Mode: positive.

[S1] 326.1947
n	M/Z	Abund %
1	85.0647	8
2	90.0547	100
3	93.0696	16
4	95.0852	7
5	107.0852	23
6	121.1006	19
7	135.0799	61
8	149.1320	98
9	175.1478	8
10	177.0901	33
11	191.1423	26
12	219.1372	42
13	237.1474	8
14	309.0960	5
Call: Ion formula C17H28NO5+; adduct and structure open. Class: Carboxylic acids and derivatives. Confidence 1.00. tR 139 s.
Fragment ions: 85.0647 C5H9O+ | 90.0547 C3H8NO2+ | 93.0696 C7H9+ | 95.0852 C7H11+ | 107.0852 C8H11+ | 121.1006 C9H13+ | 135.0799 C9H11O+ | 149.1320 C11H17+ | 175.1478 C13H19+ | 177.0901 C11H13O2+ | 191.1423 C13H19O+ | 219.1372 C14H19O2+ | 237.1474 C14H21O3+

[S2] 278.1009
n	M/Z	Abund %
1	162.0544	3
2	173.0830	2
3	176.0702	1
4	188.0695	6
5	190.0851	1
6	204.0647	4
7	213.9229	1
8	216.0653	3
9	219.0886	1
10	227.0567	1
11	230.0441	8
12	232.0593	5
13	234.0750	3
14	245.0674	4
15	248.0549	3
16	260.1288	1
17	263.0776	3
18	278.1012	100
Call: Ion C14H16NO5+, likely [M+H]+ of C14H15NO5; structure open. Confidence 0.94. tR 150 s.
Fragment ions: 162.0544 C9H8NO2+ | 173.0830 C11H11NO+• | 176.0702 C10H10NO2+ | 188.0695 C11H10NO2+ | 190.0851 C11H12NO2+ | 204.0647 C11H10NO3+ | 216.0653 C12H10NO3+ | 219.0886 C12H13NO3+• | 230.0441 C12H8NO4+ | 232.0593 C12H10NO4+ | 234.0750 C12H12NO4+ | 245.0674 C13H11NO4+• | 248.0549 C12H10NO5+ | 263.0776 C13H13NO5+• | 278.1012 C14H16NO5+ (precursor)

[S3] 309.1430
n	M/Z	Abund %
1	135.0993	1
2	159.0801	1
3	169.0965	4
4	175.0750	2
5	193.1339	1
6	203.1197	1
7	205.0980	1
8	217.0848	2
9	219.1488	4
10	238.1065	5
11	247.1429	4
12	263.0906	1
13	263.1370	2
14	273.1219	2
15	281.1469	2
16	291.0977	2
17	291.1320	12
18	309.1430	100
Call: Tentative composition C15H21N2O5+. Confidence 0.66. tR 152 s.
Fragment ions: 159.0801 C11H11O+ | 169.0965 C8H13N2O2+ | 175.0750 C11H11O2+ | 217.0848 C13H13O3+ | 219.1488 C13H19N2O+ | 238.1065 C12H16NO4+ | 247.1429 C14H19N2O2+ | 263.0906 C14H15O5+ | 263.1370 C14H19N2O3+ | 273.1219 C15H17N2O3+ | 291.1320 C15H19N2O4+ | 309.1430 C15H21N2O5+ (precursor)

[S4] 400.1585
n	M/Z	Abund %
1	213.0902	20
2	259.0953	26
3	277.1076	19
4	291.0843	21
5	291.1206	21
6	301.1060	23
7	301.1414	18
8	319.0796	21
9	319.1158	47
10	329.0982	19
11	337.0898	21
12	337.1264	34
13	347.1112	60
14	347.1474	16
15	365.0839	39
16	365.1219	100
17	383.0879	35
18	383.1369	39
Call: Ion C18H26NO9+, likely [M+NH4]+ of C18H22O9; structure open. Confidence 0.92. tR 159 s.
Fragment ions: 213.0902 C14H13O2+ | 259.0953 C15H15O4+ | 291.0843 C15H15O6+ | 291.1206 C16H19O5+ | 301.1060 C17H17O5+ | 319.0796 C16H15O7+ | 319.1158 C17H19O6+ | 337.0898 C16H17O8+ | 337.1264 C17H21O7+ | 347.1112 C18H19O7+ | 365.1219 C18H21O8+

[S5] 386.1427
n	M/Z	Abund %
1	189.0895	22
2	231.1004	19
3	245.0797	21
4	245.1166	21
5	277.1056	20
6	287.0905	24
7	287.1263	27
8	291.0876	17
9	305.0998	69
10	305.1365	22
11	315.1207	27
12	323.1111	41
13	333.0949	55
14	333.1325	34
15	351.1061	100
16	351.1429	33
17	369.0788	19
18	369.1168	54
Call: Ion C17H24NO9+, likely [M+NH4]+ of C17H20O9; structure open. Confidence 0.92. tR 163 s.
Fragment ions: 189.0895 C12H13O2+ | 231.1004 C14H15O3+ | 245.0797 C14H13O4+ | 245.1166 C15H17O3+ | 277.1056 C15H17O5+ | 287.0905 C16H15O5+ | 305.0998 C16H17O6+ | 323.1111 C16H19O7+ | 333.0949 C17H17O7+ | 351.1061 C17H19O8+ | 369.1168 C17H21O9+

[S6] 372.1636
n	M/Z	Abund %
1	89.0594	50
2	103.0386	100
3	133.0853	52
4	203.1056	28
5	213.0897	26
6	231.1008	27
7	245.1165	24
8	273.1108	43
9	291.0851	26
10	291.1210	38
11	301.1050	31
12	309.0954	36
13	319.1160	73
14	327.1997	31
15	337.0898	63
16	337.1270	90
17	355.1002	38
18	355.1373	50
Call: Ion formula C17H26NO8+; adduct and structure open. Confidence 1.00. tR 175 s.
Fragment ions: 89.0594 C4H9O2+ | 103.0386 C4H7O3+ | 133.0853 C6H13O3+ | 203.1056 C13H15O2+ | 213.0897 C14H13O2+ | 231.1008 C14H15O3+ | 245.1165 C15H17O3+ | 273.1108 C16H17O4+ | 291.0851 C15H15O6+ | 291.1210 C16H19O5+ | 301.1050 C17H17O5+ | 309.0954 C15H17O7+ | 319.1160 C17H19O6+ | 337.1270 C17H21O7+ | 355.1373 C17H23O8+

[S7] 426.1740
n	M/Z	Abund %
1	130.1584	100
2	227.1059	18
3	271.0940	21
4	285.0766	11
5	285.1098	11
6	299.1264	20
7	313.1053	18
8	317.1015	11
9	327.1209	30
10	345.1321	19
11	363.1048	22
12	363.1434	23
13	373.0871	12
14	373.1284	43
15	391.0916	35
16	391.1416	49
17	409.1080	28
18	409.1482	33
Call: Ion formula C20H28NO9+; adduct and structure open. Confidence 0.98. tR 178 s.
Fragment ions: 227.1059 C15H15O2+ | 299.1264 C18H19O4+ | 313.1053 C18H17O5+ | 317.1015 C17H17O6+ | 327.1209 C19H19O5+ | 345.1321 C19H21O6+ | 363.1048 C18H19O8+ | 363.1434 C19H23O7+ | 409.1482 C20H25O9+

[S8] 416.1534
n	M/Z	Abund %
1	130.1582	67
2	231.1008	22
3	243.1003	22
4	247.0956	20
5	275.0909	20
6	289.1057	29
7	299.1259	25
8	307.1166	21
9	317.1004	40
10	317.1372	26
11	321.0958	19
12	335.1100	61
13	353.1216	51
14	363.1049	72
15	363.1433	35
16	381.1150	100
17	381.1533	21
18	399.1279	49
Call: Ion formula C18H26NO10+; adduct and structure open. Confidence 0.99. tR 179 s.
Fragment ions: 231.1008 C14H15O3+ | 243.1003 C15H15O3+ | 247.0956 C14H15O4+ | 275.0909 C15H15O5+ | 289.1057 C16H17O5+ | 307.1166 C16H19O6+ | 317.1004 C17H17O6+ | 321.0958 C16H17O7+ | 335.1100 C17H19O7+ | 353.1216 C17H21O8+ | 363.1049 C18H19O8+ | 381.1150 C18H21O9+ | 399.1279 C18H23O10+

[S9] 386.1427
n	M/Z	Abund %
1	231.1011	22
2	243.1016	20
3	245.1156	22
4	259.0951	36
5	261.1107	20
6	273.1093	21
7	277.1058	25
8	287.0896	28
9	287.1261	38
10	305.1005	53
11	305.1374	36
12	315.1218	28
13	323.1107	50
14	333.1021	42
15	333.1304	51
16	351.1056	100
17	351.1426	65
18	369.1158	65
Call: Ion C17H24NO9+, likely [M+NH4]+ of C17H20O9; structure open. Confidence 0.94. tR 184 s.
Fragment ions: 231.1011 C14H15O3+ | 245.1156 C15H17O3+ | 259.0951 C15H15O4+ | 261.1107 C15H17O4+ | 277.1058 C15H17O5+ | 287.0896 C16H15O5+ | 305.1005 C16H17O6+ | 323.1107 C16H19O7+ | 351.1056 C17H19O8+ | 369.1158 C17H21O9+

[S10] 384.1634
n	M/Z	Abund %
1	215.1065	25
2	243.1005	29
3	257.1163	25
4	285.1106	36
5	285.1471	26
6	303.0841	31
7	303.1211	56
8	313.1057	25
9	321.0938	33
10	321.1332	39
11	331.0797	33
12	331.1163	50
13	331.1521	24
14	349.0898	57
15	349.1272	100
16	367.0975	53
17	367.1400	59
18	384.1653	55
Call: Ion C18H26NO8+, likely [M+NH4]+ of C18H22O8; structure open. Confidence 0.97. tR 185 s.
Fragment ions: 215.1065 C14H15O2+ | 243.1005 C15H15O3+ | 257.1163 C16H17O3+ | 285.1106 C17H17O4+ | 303.0841 C16H15O6+ | 303.1211 C17H19O5+ | 313.1057 C18H17O5+ | 331.1163 C18H19O6+ | 349.1272 C18H21O7+ | 384.1653 C18H26NO8+ (precursor)

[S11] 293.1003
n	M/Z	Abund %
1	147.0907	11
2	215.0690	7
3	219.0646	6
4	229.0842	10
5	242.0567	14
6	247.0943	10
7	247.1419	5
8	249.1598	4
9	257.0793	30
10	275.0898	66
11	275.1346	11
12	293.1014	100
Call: Ion C15H17O6+, likely [M+H]+ of C15H16O6; structure open. Confidence 0.87. tR 189 s.
Fragment ions: 215.0690 C13H11O3+ | 219.0646 C12H11O4+ | 229.0842 C14H13O3+ | 242.0567 C14H10O4+• | 257.0793 C15H13O4+ | 275.0898 C15H15O5+ | 293.1014 C15H17O6+ (precursor)
Structure candidates for C15H16O6 [M+H]+, most likely first: Altenuene, COc1cc(O)c2c(c1)C1=CC(O)C(O)CC1(C)OC2=O: 0.32 | not listed: 0.68

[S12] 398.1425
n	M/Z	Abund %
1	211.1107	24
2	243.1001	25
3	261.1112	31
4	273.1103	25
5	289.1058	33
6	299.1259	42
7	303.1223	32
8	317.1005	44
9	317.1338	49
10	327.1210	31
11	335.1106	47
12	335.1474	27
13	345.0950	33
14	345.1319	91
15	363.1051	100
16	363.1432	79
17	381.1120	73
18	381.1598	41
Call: Ion formula C18H24NO9+; adduct and structure open. Confidence 0.95. tR 200 s.
Fragment ions: 211.1107 C15H15O+ | 243.1001 C15H15O3+ | 261.1112 C15H17O4+ | 273.1103 C16H17O4+ | 289.1058 C16H17O5+ | 303.1223 C17H19O5+ | 317.1005 C17H17O6+ | 335.1106 C17H19O7+ | 345.0950 C18H17O7+ | 363.1051 C18H19O8+

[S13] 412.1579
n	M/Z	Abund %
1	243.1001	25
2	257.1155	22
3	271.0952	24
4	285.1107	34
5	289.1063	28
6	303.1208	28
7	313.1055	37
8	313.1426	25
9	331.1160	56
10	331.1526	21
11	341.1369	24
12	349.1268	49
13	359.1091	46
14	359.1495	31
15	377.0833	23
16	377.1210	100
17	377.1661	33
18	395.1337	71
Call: Ion C19H26NO9+, likely [M+NH4]+ of C19H22O9; structure open. Confidence 0.92. tR 202 s.
Fragment ions: 243.1001 C15H15O3+ | 257.1155 C16H17O3+ | 271.0952 C16H15O4+ | 285.1107 C17H17O4+ | 289.1063 C16H17O5+ | 303.1208 C17H19O5+ | 313.1055 C18H17O5+ | 331.1160 C18H19O6+ | 349.1268 C18H21O7+ | 377.1210 C19H21O8+

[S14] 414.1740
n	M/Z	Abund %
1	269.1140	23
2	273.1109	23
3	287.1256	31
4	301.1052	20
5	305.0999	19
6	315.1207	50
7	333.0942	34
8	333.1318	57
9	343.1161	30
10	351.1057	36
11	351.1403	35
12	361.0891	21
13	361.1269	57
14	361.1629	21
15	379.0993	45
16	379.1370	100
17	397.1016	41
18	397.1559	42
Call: Ion C19H28NO9+, likely [M+NH4]+ of C19H24O9; structure open. Confidence 0.97. tR 204 s.
Fragment ions: 273.1109 C16H17O4+ | 287.1256 C17H19O4+ | 301.1052 C17H17O5+ | 305.0999 C16H17O6+ | 315.1207 C18H19O5+ | 333.1318 C18H21O6+ | 343.1161 C19H19O6+ | 351.1057 C17H19O8+ | 361.1269 C19H21O7+ | 379.1370 C19H23O8+

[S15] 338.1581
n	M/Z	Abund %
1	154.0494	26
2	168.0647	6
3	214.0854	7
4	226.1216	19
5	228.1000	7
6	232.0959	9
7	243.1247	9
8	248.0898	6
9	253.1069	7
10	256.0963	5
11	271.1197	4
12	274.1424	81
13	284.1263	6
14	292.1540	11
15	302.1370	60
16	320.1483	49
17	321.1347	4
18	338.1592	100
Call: Ion C17H24NO6+, likely [M+H]+ of C17H23NO6; structure open. Confidence 0.98. tR 209 s.
Fragment ions: 154.0494 C7H8NO3+ | 168.0647 C8H10NO3+ | 226.1216 C15H16NO+ | 228.1000 C14H14NO2+ | 232.0959 C13H14NO3+ | 243.1247 C15H17NO2+• | 248.0898 C13H14NO4+ | 253.1069 C13H17O5+ | 256.0963 C15H14NO3+ | 274.1424 C16H20NO3+ | 284.1263 C17H18NO3+ | 292.1540 C16H22NO4+ | 302.1370 C17H20NO4+ | 320.1483 C17H22NO5+ | 338.1592 C17H24NO6+ (precursor)

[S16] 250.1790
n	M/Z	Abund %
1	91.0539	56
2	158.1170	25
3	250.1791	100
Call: Ion C15H24NO2+, likely [M]+ of C15H24NO2; structure open. Confidence 0.91. tR 209 s.
Fragment ions: 91.0539 C7H7+ | 158.1170 C8H16NO2+ | 250.1791 C15H24NO2+ (precursor)
Structure candidates, most likely first: C[N+](C)(CCCCCC(=O)O)Cc1ccccc1 as [M]+ (in silico): 0.21 | 8-(benzylamino)octanoic acid, O=C(O)CCCCCCCNCc1ccccc1 as [M+H]+: 0.03 | not listed: 0.76

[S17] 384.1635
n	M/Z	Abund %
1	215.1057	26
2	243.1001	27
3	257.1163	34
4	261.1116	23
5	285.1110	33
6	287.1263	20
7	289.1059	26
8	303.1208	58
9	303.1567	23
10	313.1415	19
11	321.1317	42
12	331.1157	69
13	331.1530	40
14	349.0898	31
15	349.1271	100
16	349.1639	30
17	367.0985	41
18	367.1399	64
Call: Ion C18H26NO8+, likely [M+NH4]+ of C18H22O8; structure open. Confidence 0.95. tR 213 s.
Fragment ions: 215.1057 C14H15O2+ | 243.1001 C15H15O3+ | 257.1163 C16H17O3+ | 261.1116 C15H17O4+ | 285.1110 C17H17O4+ | 287.1263 C17H19O4+ | 289.1059 C16H17O5+ | 303.1208 C17H19O5+ | 321.1317 C17H21O6+ | 331.1157 C18H19O6+ | 349.1271 C18H21O7+

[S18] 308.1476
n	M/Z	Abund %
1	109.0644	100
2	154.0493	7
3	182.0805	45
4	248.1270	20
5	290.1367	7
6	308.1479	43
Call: Ion C16H22NO5+, likely [M+H]+ of C16H21NO5; structure open. Confidence 0.87. tR 227 s.
Fragment ions: 109.0644 C7H9O+ | 154.0493 C7H8NO3+ | 182.0805 C9H12NO3+ | 248.1270 C14H18NO3+ | 290.1367 C16H20NO4+ | 308.1479 C16H22NO5+ (precursor)

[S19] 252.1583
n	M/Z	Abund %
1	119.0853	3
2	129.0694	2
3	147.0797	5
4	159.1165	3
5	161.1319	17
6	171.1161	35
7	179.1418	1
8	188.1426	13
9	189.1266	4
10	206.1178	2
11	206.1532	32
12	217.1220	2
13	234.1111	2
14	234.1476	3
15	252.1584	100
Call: Ion C14H22NO3+, likely [M+H]+ of C14H21NO3; structure open. Confidence 0.83. tR 239 s.
Fragment ions: 119.0853 C9H11+ | 129.0694 C10H9+ | 147.0797 C10H11O+ | 159.1165 C12H15+ | 161.1319 C12H17+ | 171.1161 C13H15+ | 179.1418 C12H19O+ | 188.1426 C13H18N+ | 189.1266 C13H17O+ | 206.1532 C13H20NO+ | 217.1220 C14H17O2+ | 234.1476 C14H20NO2+ | 252.1584 C14H22NO3+ (precursor)

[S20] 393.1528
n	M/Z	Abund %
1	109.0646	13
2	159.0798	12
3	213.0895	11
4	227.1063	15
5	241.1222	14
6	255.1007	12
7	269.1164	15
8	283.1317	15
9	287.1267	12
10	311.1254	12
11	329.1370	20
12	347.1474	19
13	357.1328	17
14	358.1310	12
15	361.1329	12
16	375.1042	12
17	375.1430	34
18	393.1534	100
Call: Ion formula C20H25O8+; adduct and structure open. Confidence 1.00. tR 247 s.
Fragment ions: 109.0646 C7H9O+ | 159.0798 C11H11O+ | 213.0895 C14H13O2+ | 227.1063 C15H15O2+ | 241.1222 C16H17O2+ | 255.1007 C16H15O3+ | 269.1164 C17H17O3+ | 283.1317 C18H19O3+ | 287.1267 C17H19O4+ | 311.1254 C19H19O4+ | 329.1370 C19H21O5+ | 347.1474 C19H23O6+ | 357.1328 C20H21O6+ | 375.1430 C20H23O7+ | 393.1534 C20H25O8+ (precursor)

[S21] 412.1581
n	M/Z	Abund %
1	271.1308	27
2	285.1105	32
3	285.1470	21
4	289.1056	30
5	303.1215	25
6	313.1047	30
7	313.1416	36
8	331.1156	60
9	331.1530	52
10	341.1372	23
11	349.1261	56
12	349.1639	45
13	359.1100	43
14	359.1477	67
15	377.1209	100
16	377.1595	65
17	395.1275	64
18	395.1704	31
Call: Ion C19H26NO9+, likely [M+NH4]+ of C19H22O9; structure open. Confidence 0.90. tR 250 s.
Fragment ions: 271.1308 C17H19O3+ | 285.1105 C17H17O4+ | 285.1470 C18H21O3+ | 289.1056 C16H17O5+ | 303.1215 C17H19O5+ | 313.1047 C18H17O5+ | 331.1156 C18H19O6+ | 349.1261 C18H21O7+ | 359.1100 C19H19O7+ | 377.1209 C19H21O8+

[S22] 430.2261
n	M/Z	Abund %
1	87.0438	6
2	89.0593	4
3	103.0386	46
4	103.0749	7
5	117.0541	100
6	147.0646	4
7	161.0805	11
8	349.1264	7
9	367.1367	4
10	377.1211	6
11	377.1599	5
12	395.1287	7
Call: Ion C17H36NO11+, likely [M+NH4]+ of C17H32O11; structure open. Confidence 0.98. tR 257 s.
Fragment ions: 87.0438 C4H7O2+ | 89.0593 C4H9O2+ | 103.0386 C4H7O3+ | 103.0749 C5H11O2+ | 117.0541 C5H9O3+ | 147.0646 C6H11O4+ | 161.0805 C7H13O4+
Structure candidates for C17H32O11 [M+NH4]+, most likely first: COC(=O)COCCOCCOCCOCCOCCOCCOCC(=O)O: 0.44 | not listed: 0.56

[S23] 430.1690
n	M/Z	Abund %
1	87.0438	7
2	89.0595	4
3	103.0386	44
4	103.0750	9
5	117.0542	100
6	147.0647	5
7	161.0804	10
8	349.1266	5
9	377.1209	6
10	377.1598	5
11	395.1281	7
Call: Ion formula C19H28NO10+; adduct and structure open. Confidence 0.91. tR 262 s.
Fragment ions: 87.0438 C4H7O2+ | 89.0595 C4H9O2+ | 103.0386 C4H7O3+ | 103.0750 C5H11O2+ | 117.0542 C5H9O3+ | 147.0647 C6H11O4+ | 161.0804 C7H13O4+ | 349.1266 C18H21O7+ | 377.1209 C19H21O8+

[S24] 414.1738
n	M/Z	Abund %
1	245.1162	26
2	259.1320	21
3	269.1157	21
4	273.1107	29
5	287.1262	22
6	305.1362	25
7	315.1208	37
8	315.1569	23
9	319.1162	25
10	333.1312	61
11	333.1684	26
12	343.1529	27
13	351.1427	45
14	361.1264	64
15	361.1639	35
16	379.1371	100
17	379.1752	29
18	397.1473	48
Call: Ion C19H28NO9+, likely [M+NH4]+ of C19H24O9; structure open. Confidence 0.97. tR 265 s.
Fragment ions: 245.1162 C15H17O3+ | 259.1320 C16H19O3+ | 269.1157 C17H17O3+ | 273.1107 C16H17O4+ | 287.1262 C17H19O4+ | 305.1362 C17H21O5+ | 315.1208 C18H19O5+ | 319.1162 C17H19O6+ | 333.1312 C18H21O6+ | 351.1427 C18H23O7+ | 361.1264 C19H21O7+ | 379.1371 C19H23O8+ | 397.1473 C19H25O9+

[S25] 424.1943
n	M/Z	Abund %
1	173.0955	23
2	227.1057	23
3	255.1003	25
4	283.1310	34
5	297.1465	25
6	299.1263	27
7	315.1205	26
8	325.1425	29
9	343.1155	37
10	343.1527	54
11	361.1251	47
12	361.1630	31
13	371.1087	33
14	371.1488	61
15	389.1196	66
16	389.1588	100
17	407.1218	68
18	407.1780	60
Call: Ion C21H30NO8+, likely [M+NH4]+ of C21H26O8; structure open. Confidence 0.92. tR 271 s.
Fragment ions: 173.0955 C12H13O+ | 227.1057 C15H15O2+ | 283.1310 C18H19O3+ | 297.1465 C19H21O3+ | 299.1263 C18H19O4+ | 315.1205 C18H19O5+ | 325.1425 C20H21O4+ | 343.1155 C19H19O6+ | 343.1527 C20H23O5+ | 361.1630 C20H25O6+ | 371.1488 C21H23O6+ | 389.1588 C21H25O7+

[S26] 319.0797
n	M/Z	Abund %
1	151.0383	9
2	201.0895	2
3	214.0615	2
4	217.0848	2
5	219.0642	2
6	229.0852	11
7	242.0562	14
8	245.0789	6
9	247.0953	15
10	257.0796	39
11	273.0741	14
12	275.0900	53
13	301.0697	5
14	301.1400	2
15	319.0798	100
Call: Ion C16H15O7+, likely [M+H]+ of C16H14O7; structure open. Confidence 0.91. tR 272 s.
Fragment ions: 151.0383 C8H7O3+ | 201.0895 C13H13O2+ | 217.0848 C13H13O3+ | 219.0642 C12H11O4+ | 229.0852 C14H13O3+ | 242.0562 C14H10O4+• | 245.0789 C14H13O4+ | 247.0953 C14H15O4+ | 257.0796 C15H13O4+ | 273.0741 C15H13O5+ | 275.0900 C15H15O5+ | 301.0697 C16H13O6+ | 319.0798 C16H15O7+ (precursor)

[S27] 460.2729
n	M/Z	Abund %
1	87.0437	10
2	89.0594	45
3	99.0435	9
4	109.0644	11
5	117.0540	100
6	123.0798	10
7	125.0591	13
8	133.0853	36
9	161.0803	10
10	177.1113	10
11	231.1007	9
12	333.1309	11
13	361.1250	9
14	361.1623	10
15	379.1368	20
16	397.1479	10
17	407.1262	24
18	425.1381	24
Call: Ion C19H42NO11+, likely [M+NH4]+ of C19H38O11; structure open. Class: Carboxylic acids and derivatives. Confidence 0.95. tR 274 s.
Fragment ions: 87.0437 C4H7O2+ | 89.0594 C4H9O2+ | 99.0435 C5H7O2+ | 109.0644 C7H9O+ | 117.0540 C5H9O3+ | 123.0798 C8H11O+ | 125.0591 C7H9O2+ | 133.0853 C6H13O3+ | 161.0803 C7H13O4+ | 177.1113 C8H17O4+ | 231.1007 C14H15O3+
Structure candidates for C19H38O11 [M+NH4]+, most likely first: COC(=O)COCCOCCOCCOCCOCCOCCOCCOCCO: 0.22 | O=C(O)CCOCCOCCOCCOCCOCCOCCOCCOCCO: 0.07 | not listed: 0.71

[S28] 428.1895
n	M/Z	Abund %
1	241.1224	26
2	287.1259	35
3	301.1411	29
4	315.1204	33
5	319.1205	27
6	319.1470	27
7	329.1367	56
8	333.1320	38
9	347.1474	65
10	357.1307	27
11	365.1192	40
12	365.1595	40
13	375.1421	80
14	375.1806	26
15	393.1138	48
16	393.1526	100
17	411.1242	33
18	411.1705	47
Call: Ion C20H30NO9+, likely [M+NH4]+ of C20H26O9; structure open. Confidence 0.96. tR 280 s.
Fragment ions: 287.1259 C17H19O4+ | 301.1411 C18H21O4+ | 315.1204 C18H19O5+ | 329.1367 C19H21O5+ | 333.1320 C18H21O6+ | 347.1474 C19H23O6+ | 357.1307 C20H21O6+ | 375.1421 C20H23O7+ | 393.1526 C20H25O8+

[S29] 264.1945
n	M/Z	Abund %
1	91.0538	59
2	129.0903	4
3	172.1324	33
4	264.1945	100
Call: Ion C16H26NO2+, likely [M]+ of C16H26NO2; structure open. Confidence 0.93. tR 286 s.
Fragment ions: 91.0538 C7H7+ | 129.0903 C7H13O2+ | 172.1324 C9H18NO2+ | 264.1945 C16H26NO2+ (precursor)
Structure candidates, most likely first: COC(=O)CCCCC[N+](C)(C)Cc1ccccc1 as [M]+ (in silico): 0.21 | methyl 6-[benzyl(ethyl)amino]hexanoate, CCN(CCCCCC(=O)OC)Cc1ccccc1 as [M+H]+: 0.09 | not listed: 0.70

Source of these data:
Source given for the study: environmental samples
Acquired on: Q Exactive
Study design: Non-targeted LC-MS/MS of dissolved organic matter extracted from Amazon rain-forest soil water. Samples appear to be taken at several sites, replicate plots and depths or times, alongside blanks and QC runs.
This injection: extract: solid phase extraction (PPL), methanol; method: C18 reverse phase, positive mode, Q Exactive; material: soil dissolved organic matter; setting: Amazon rain-forest soil
Data set: Soil DOM
